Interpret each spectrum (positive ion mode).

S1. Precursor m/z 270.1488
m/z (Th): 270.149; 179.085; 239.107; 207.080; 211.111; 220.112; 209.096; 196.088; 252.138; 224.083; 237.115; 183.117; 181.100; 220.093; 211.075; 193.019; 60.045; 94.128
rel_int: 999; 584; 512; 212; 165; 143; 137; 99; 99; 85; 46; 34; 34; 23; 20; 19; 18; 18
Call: Ion C17H20NO2+, likely [M+H]+ of C17H19NO2; structure open. Retention 1.2 min.

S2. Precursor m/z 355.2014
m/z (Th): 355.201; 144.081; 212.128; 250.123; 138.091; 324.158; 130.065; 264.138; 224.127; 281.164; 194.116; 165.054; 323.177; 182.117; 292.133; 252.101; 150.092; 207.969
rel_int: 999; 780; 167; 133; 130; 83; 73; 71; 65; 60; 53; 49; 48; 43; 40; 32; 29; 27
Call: Composition C21H27N2O3+; not identified further. Retention 1.4 min.

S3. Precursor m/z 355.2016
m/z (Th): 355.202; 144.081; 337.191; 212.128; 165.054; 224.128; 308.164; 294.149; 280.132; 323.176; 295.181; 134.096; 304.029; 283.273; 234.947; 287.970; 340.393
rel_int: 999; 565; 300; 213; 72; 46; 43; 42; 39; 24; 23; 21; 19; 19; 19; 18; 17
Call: Composition C21H27N2O3+; not identified further. Retention 1.9 min.

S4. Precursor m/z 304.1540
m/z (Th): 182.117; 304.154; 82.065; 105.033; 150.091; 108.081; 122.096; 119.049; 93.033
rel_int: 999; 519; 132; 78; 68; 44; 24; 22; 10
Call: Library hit: Cocaine; C17H21NO4; [M+H]+; COC(=O)C1C(OC(=O)c2ccccc2)CC2CCC1N2C. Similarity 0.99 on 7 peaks. Retention 1.9 min.

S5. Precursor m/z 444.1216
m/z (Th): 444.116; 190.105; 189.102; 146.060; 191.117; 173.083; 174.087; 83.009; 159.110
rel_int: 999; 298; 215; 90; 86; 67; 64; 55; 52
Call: Not annotated. Retention 3.8 min.

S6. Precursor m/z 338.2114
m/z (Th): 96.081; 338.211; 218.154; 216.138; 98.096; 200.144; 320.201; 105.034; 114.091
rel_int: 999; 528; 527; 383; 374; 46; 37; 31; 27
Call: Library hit: lobeline; C22H27NO2; [M+H]+; CN1C(CC(=O)c2ccccc2)CCCC1CC(O)c1ccccc1. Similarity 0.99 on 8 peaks. Retention 4.2 min.

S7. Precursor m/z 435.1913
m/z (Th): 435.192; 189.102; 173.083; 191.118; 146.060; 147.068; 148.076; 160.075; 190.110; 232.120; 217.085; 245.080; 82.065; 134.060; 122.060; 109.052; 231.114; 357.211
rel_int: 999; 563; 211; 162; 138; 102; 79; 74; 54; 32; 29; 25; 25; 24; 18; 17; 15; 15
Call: Composition C25H27N2O5+; not identified further. Retention 4.3 min.

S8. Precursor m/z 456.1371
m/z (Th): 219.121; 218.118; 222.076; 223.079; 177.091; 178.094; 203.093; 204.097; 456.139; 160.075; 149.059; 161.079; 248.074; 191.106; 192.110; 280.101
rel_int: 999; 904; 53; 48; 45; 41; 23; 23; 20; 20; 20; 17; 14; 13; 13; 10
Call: Unassigned. Retention 4.3 min.

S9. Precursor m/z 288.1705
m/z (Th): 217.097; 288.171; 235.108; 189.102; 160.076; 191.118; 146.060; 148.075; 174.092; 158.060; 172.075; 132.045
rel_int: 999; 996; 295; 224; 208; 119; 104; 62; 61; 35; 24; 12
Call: Composition C16H22N3O2+; not identified further. Retention 4.6 min.

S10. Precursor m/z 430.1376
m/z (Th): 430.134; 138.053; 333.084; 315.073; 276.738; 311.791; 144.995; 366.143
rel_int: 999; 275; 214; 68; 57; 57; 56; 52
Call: Unassigned. Retention 4.7 min.

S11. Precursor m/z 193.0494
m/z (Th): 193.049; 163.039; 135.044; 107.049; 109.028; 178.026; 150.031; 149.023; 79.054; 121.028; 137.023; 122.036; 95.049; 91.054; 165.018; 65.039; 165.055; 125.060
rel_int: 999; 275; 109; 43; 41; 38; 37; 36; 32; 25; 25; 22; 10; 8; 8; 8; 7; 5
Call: Composition C10H9O4+; not identified further. Retention 5.0 min.

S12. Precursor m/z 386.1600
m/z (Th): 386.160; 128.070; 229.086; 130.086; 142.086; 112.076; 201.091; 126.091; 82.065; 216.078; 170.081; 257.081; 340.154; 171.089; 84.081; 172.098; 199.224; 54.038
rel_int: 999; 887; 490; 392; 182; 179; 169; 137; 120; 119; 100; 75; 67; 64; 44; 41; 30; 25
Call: C21H23NO6, [M+H]+: Cc1c(OCC(=O)N2CCC(C(=O)O)CC2)ccc2c3c(c(=O)oc12)CCC3 or an isomer (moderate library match). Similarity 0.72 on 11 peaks. Retention 5.2 min.

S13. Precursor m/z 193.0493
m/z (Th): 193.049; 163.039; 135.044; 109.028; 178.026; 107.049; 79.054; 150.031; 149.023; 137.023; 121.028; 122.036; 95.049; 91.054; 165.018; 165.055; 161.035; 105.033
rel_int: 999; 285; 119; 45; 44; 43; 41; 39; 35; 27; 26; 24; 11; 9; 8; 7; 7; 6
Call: Composition C10H9O4+; not identified further. Retention 5.3 min.

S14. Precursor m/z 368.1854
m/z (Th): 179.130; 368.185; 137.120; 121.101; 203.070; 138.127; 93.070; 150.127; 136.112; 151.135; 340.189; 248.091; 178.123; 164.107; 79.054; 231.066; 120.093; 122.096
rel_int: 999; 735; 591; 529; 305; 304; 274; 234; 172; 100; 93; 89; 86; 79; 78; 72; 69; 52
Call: Composition C22H26NO4+; not identified further. Retention 5.4 min.

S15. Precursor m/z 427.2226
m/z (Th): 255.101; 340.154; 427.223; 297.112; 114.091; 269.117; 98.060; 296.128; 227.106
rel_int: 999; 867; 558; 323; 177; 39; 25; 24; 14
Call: [M+H]+ of C24H30N2O5; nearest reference Cc1oc2c(C)c3oc(=O)c(CCC(=O)NCCN4CCOCC4)c(C)c3cc2c1C, or a close isomer. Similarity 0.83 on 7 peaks. Retention 5.5 min.

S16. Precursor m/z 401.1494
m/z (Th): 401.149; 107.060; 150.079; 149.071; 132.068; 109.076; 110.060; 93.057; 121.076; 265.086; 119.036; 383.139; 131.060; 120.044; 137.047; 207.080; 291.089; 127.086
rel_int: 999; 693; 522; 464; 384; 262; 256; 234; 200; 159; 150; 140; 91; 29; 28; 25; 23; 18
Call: C24H20N2O4, [M+H]+: 2-((8-methyl-2-oxo-4-phenyl-2H-chromen-7-yl)oxy)-N-(pyridin-2-ylmethyl)acetamide or an isomer (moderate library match). Cc1c(OCC(=O)NCc2ccccn2)ccc2c(-c3ccccc3)cc(=O)oc12. Retention 5.7 min.

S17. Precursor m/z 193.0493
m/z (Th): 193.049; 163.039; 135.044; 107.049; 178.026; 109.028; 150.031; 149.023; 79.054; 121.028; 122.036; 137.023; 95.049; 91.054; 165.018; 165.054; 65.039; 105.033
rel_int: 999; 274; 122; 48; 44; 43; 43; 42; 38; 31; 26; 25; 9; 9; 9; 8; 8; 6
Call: Composition C10H9O4+; not identified further. Retention 5.7 min.

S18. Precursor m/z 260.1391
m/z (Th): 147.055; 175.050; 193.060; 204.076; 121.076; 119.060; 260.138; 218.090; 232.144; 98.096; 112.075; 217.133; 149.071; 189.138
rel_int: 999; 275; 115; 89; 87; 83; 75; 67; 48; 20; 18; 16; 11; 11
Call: Ion C14H18N3O2+, likely [M+H]+ of C14H17N3O2; structure open. Retention 5.7 min.

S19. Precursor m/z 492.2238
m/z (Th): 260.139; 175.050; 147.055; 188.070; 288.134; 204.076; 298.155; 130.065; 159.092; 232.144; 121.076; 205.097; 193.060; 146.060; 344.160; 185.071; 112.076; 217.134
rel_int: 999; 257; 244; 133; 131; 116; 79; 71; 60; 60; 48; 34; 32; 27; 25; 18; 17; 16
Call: [M+H]+ of C26H29N5O5; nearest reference O=C(NC(Cc1c[nH]c2ccccc12)C(=O)O)C(CC(C)C)NC(=O)N1CC(=O)Nc2ccccc21, or a close isomer. Ambiguous: CCC(C)C(NC(=O)N1CC(=O)Nc2ccccc21)C(=O)NC(Cc1c[nH]c2ccccc12)C(=O)O fits too. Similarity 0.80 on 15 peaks. Retention 5.8 min.

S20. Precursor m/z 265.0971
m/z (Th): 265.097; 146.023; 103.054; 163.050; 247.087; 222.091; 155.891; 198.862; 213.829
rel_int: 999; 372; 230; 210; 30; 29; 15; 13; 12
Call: Composition C16H13N2O2+; not identified further. Retention 5.9 min.

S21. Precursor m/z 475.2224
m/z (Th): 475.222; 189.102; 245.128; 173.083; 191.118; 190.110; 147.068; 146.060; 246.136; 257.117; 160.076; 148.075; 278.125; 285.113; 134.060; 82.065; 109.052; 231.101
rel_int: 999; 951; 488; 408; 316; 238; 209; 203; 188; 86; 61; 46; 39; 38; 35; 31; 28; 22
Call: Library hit: C1CCc2c(c(=O)oc3c(C)c(OC(C)C(=O)N4CC5CC(C4)c4cccc(=O)n4C5)ccc23)C1; C28H30N2O5; [M+H]+. Retention 6.0 min.

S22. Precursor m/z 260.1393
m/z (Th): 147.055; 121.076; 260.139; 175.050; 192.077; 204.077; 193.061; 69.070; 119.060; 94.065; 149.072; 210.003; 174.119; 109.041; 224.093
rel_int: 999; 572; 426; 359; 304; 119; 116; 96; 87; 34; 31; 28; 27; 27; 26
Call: Ion C14H18N3O2+, likely [M+H]+ of C14H17N3O2; structure open. Retention 6.2 min.

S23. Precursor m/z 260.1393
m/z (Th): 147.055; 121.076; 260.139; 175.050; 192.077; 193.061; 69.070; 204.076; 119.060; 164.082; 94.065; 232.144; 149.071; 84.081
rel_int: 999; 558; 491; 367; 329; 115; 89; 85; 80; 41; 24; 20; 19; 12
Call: Composition C14H18N3O2+; not identified further. Retention 6.5 min.

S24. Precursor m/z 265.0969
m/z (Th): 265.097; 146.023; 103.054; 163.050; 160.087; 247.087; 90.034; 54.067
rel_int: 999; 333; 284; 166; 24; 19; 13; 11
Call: Composition C16H13N2O2+; not identified further. Retention 6.7 min.

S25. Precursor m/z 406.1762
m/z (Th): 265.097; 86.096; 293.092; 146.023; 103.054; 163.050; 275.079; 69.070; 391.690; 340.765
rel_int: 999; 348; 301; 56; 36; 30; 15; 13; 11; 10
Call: Tentative composition C23H24N3O4+. Retention 6.8 min.
Possible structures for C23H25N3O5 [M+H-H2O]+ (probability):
  CCC(C)C(NC(=O)C(Cc1ccccc1)n1c(=O)[nH]c2ccccc2c1=O)C(=O)O (21%)
  CC(C)CC(NC(=O)C(Cc1ccccc1)n1c(=O)[nH]c2ccccc2c1=O)C(=O)O (5%)
  other (74%)

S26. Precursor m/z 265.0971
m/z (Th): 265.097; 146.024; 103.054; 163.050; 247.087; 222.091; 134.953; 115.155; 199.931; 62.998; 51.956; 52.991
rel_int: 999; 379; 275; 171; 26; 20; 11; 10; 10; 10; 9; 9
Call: Composition C16H13N2O2+; not identified further. Retention 7.0 min.

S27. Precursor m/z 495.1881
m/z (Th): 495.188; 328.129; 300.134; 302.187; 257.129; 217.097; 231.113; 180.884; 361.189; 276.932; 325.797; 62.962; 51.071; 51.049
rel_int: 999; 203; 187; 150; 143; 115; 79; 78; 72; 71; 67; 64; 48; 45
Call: No annotation. Retention 7.5 min.

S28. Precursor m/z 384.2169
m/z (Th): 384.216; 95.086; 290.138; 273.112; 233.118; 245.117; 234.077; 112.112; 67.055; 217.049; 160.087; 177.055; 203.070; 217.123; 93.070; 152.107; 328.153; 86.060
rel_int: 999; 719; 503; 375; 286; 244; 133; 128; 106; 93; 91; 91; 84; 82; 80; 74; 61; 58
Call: Tentative composition C23H30NO4+. Retention 7.8 min.

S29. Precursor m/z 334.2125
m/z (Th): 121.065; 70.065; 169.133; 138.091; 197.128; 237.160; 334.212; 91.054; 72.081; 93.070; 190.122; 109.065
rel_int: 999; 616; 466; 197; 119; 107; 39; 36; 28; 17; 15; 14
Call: Ion C18H28N3O3+, likely [M+H]+ of C18H27N3O3; structure open. Retention 8.2 min.
Possible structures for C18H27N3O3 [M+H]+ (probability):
  COc1ccccc1CNC(=O)C(NC(=O)C1CCCN1)C(C)C (in silico) (15%)
  other (85%)

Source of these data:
Instrument: Q Exactive
Preparation in this study: Natural product library mixture, with and without UV exposure, analysed by LC-MS on a Q Exactive.
Study design: A mixture of natural products from an NIH library was exposed to UV light and compared with the unexposed mixture. Acetonitrile solvent blanks were run alongside. The aim is to track photochemical transformation of the compounds.
Sample: treatment: no UV (control); material: natural products mixture
Dataset: NIH Natural products mixture exposed to UV light
Keywords: Natural Products
